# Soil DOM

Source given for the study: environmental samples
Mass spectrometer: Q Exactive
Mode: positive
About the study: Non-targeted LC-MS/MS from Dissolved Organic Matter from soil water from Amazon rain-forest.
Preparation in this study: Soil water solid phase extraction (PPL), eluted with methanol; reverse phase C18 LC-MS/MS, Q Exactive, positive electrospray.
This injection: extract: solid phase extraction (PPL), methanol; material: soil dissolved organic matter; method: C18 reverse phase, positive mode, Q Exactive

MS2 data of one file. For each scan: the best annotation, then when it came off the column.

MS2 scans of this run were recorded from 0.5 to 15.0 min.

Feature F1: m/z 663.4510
495.2637:100(C30H40O4P+) 439.2017:59(C26H32O4P+) 383.1393:51(C22H24O4P+) 551.3265:50(C34H48O4P+) 327.0764:29(C18H16O4P+) 607.3882:27(C38H56O4P+)
663.4479:5(C42H64O4P+ (precursor))
Assignment: Composition C42H64O4P+; not identified further. Class: Organic phosphoric acids and derivatives. RT = 13.03 min

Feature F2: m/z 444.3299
263.2355:100(C18H31O+) 95.0851:69(C7H11+) 109.1006:49(C8H13+) 81.0696:49(C6H9+) 245.2249:42 307.2614:41(C20H35O2+)
123.1161:41(C9H15+) 83.0852:30(C6H11+) 112.1116:29 97.1008:23(C7H13+)
Assignment: Composition C24H46NO6+; not identified further. Class: Fatty Acyls. RT = 11.21 min

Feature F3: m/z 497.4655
198.1845:100(C12H24NO+) 308.2926:89(C20H38NO+) 479.4550:38(C30H59N2O2+) 197.2001:35(C12H25N2+) 325.3188:31 215.2109:30(C12H27N2O+)
307.3089:28(C20H39N2+) 142.1041:4
Assignment: C30H61N2O3+; most likely C30H60N2O3 as [M+H]+. No structure assigned. Class: Fatty Acyls. RT = 11.46 min.
Structure candidates for C30H60N2O3 [M+H]+, most likely first: N-[2-(decanoylamino)ethyl]-12-hydroxyoctadecanamide, CCCCCCCCCC(=O)NCCNC(=O)CCCCCCCCCCC(O)CCCCCC, p=48% | other, p=52%

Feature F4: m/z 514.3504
205.1214:100(C13H17O2+) 149.0591:80(C9H9O2+) 219.1735:45(C15H23O+) 107.0486:44(C7H7O+) 163.1110:14(C11H15O+) 329.1367:13(C19H21O5+)
261.1831:5(C17H25O2+) 297.1103:4 514.3507:4(C31H48NO5+ (precursor)) 385.1988:4
Assignment: Composition C31H48NO5+; not identified further. RT = 11.15 min

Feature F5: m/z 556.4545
226.1795:100(C13H24NO2+) 180.1741:26(C12H22N+) 313.2717:21(C19H37O3+) 538.4431:16(C32H60NO5+) 163.1470:11(C12H19+) 95.0851:11(C7H11+)
81.0699:10(C6H9+) 300.2156:6(C16H30NO4+) 97.1012:5(C7H13+) 111.1162:4
Assignment: C32H62NO6+; most likely C32H61NO6 as [M+H]+. No structure assigned. Class: Glycerolipids. RT = 11.94 min.
Structure candidates for C32H61NO6 [M+H]+, most likely first: CCCCCCCCCCCCCCCC(=O)OC(CO)COC(=O)CCCCCCCCCCCC(N)=O (in silico), p=10% | other, p=90%

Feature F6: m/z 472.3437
319.2982:100(C22H39O+) 95.0851:79(C7H11+) 109.1007:65(C8H13+) 81.0697:64(C6H9+) 301.2877:47(C22H37+) 97.1008:47(C7H13+)
336.3236:45(C22H42NO+) 83.0854:39(C6H11+) 123.1161:38(C9H15+) 135.1162:37(C10H15+)
Assignment: C26H50NO4S+; most likely C26H49NO4S as [M+H]+. No structure assigned. RT = 11.10 min

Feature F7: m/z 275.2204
117.0541:100(C5H9O3+) 103.0386:50(C4H7O3+) 85.1009:36(C6H13+) 135.0646:36(C5H11O4+) 246.1027:7 81.0697:2
Assignment: C15H31O4+; most likely C15H30O4 as [M+H]+. No structure assigned. RT = 10.74 min

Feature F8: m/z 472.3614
291.2668:100(C20H35O+) 95.0852:61(C7H11+) 81.0697:51(C6H9+) 109.1007:46(C8H13+) 123.1161:35(C9H15+) 335.2921:20(C22H39O2+)
97.1007:19(C7H13+) 273.2561:19 137.1320:19(C10H17+) 83.0854:18(C6H11+)
Assignment: C26H50NO6+; most likely C26H46O6 as [M+NH4]+. No structure assigned. RT = 11.44 min

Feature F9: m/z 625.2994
625.2988:100(C36H41N4O6+ (precursor)) 581.3088:23(C35H41N4O4+) 465.2242:18(C28H33O6+) 552.2736:15(C35H38NO5+) 551.2620:7(C33H35N4O4+) 421.2356:7
508.2815:6(C34H38NO3+) 493.2576:4(C31H33N4O2+) 579.2932:3(C35H39N4O4+) 537.2516:3
Assignment: C36H41N4O6+; most likely C36H40N4O6 as [M+H]+. No structure assigned. Class: Tetrapyrroles and derivatives. RT = 11.09 min.
Structure candidates for C36H40N4O6 [M+H]+, most likely first: C=Cc1c(C)c2cc3nc(c(CC(=O)OC)c4nc(cc5[nH]c(cc1[nH]2)c(C)c5CC)C(C)=C4C(=O)O)C(CCC(=O)OC)C3C, p=22% | other, p=78%

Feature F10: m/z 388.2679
207.1735:100(C14H23O+) 189.1630:80(C14H21+) 109.1008:39(C8H13+) 95.0852:35(C7H11+) 81.0697:28(C6H9+) 251.1995:27(C16H27O2+)
123.1163:26(C9H15+) 225.1841:25(C14H25O2+) 133.1005:24(C10H13+) 179.1787:21(C13H23+)
Assignment: C20H38NO6+; most likely C20H34O6 as [M+NH4]+. No structure assigned. RT = 10.74 min

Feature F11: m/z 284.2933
284.2937:100(C18H38NO+ (precursor)) 88.0754:16(C4H10NO+) 172.1693:11(C10H22NO+) 178.9756:8 116.9711:8 196.7865:7
Assignment: Composition C18H38NO+; not identified further. May be an in-source fragment. RT = 11.29 min

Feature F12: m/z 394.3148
117.0541:100(C5H9O3+) 223.1169:28(C9H19O6+) 85.1009:24(C6H13+) 89.0593:10(C4H9O2+) 195.1217:8(C8H19O5+) 377.3276:8
163.0961:7(C7H15O4+) 133.0853:6(C6H13O3+) 363.2191:5 113.0955:5(C7H13O+)
Assignment: C20H44NO6+; most likely C20H40O6 as [M+NH4]+. No structure assigned. Class: Carboxylic acids and derivatives. RT = 10.78 min.
Structure candidates for C20H40O6 [M+NH4]+, most likely first: CCCCCCCCCCCOCCOCCOCCOCC(=O)OC (in silico), p=12% | other, p=88%

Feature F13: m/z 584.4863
226.1794:100(C13H24NO2+) 180.1741:26(C12H22N+) 566.4753:24(C34H64NO5+) 341.3033:17(C21H41O3+) 163.1476:13(C12H19+) 95.0851:11(C7H11+)
300.2137:6 81.0697:6(C6H9+) 83.0854:5(C6H11+) 198.1844:3
Assignment: C34H66NO6+; most likely C34H65NO6 as [M+H]+. No structure assigned. Class: Glycerolipids. RT = 12.64 min.
Structure candidates for C34H65NO6 [M+H]+, most likely first: CCCCCCCCCCCCCCCCCC(=O)OC(CO)COC(=O)CCCCCCCCCCCC(N)=O (in silico), p=13% | other, p=87%

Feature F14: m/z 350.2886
117.0541:100(C5H9O3+) 151.0959:93(C6H15O4+) 85.1009:68(C6H13+) 89.0594:62 179.0907:32(C7H15O5+) 333.2745:25
133.0853:19 226.1794:18 81.0697:17(C6H9+) 121.1006:17(C9H13+)
Assignment: C18H40NO5+; most likely C18H36O5 as [M+NH4]+. No structure assigned. RT = 10.83 min.
Structure candidates for C18H36O5 [M+NH4]+, most likely first: CCCCCCCCCCCOCCOCCOCC(=O)OC (in silico), p=8% | CCCCCCCCCCCOCCOCCOCCOC=O (in silico), p=4% | other, p=88%

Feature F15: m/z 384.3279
95.0851:100(C7H11+) 319.2977:99(C22H39O+) 81.0697:92(C6H9+) 384.3268:78(C23H46NOS+ (precursor)) 83.0853:58(C6H11+) 97.1007:55(C7H13+)
109.1008:52(C8H13+) 301.2877:50(C22H37+) 336.3246:49(C22H42NO+) 121.1007:40(C9H13+)
Assignment: C23H46NOS+; most likely C23H45NOS as [M+H]+. No structure assigned. RT = 11.23 min

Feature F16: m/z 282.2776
282.2775:100(C18H36NO+ (precursor)) 97.1007:50(C7H13+) 83.0853:50(C6H11+) 247.2408:40(C18H31+) 265.2512:36(C18H33O+) 95.0851:32(C7H11+)
135.1161:31(C10H15+) 81.0697:29(C6H9+) 111.1163:23(C8H15+) 149.1319:23(C11H17+)
Assignment: Composition C18H36NO+; not identified further. Class: Fatty Acyls. May be an in-source fragment. RT = 11.21 min

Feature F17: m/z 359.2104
303.1477:100(C20H19N2O+) 288.1241:13(C19H16N2O+•) 359.2129:10(C24H27N2O+ (precursor)) 95.0852:6(C7H11+) 275.1529:5(C19H19N2+) 310.2442:4
109.1007:4 327.2306:4 81.0696:4 121.1007:3
Assignment: Composition C24H27N2O+; not identified further. RT = 10.72 min

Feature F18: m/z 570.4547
89.0594:100(C4H9O2+) 133.0853:65(C6H13O3+) 371.2257:27(C16H35O9+) 177.1114:21(C8H17O4+) 227.1998:5(C14H27O2+) 283.1732:5(C12H27O7+)
87.0438:4 221.1373:3 85.1010:3 239.1475:3
Assignment: C29H64NO9+; most likely C29H60O9 as [M+NH4]+. No structure assigned. Class: Organooxygen compounds. RT = 11.00 min.
Structure candidates for C29H60O9 [M+NH4]+, most likely first: CCCCCCCCCCCC(C)OCCOCCOCCOCCOCCOCCOCCOCCO, p=26% | CCCCCCCCCCCCCOCCOCCOCCOCCOCCOCCOCCOCCO, p=14% | CCCCCCCCCCC(CC)OCCOCCOCCOCCOCCOCCOCCOCCO (in silico), p=4% | CCCCCCC(CCCCCC)OCCOCCOCCOCCOCCOCCOCCOCCO (in silico), p=3% | other, p=53%

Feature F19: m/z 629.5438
226.1795:100(C13H24NO2+) 566.4753:58(C34H64NO5+) 180.1741:24(C12H22N+) 341.3045:14(C21H41O3+) 163.1472:10(C12H19+) 95.0851:8(C7H11+)
300.2152:7(C16H30NO4+) 81.0697:7(C6H9+) 208.1692:5(C13H22NO+) 181.1580:3
Assignment: C36H73N2O6+; most likely C36H69NO6 as [M+NH4]+. No structure assigned. Class: Glycerolipids. RT = 12.62 min.
Structure candidates for C36H69NO6 [M+NH4]+, most likely first: CCCCCCCCCCCCCCCCCCCC(=O)OC(CO)COC(=O)CCCCCCCCCCCC(N)=O (in silico), p=13% | other, p=87%
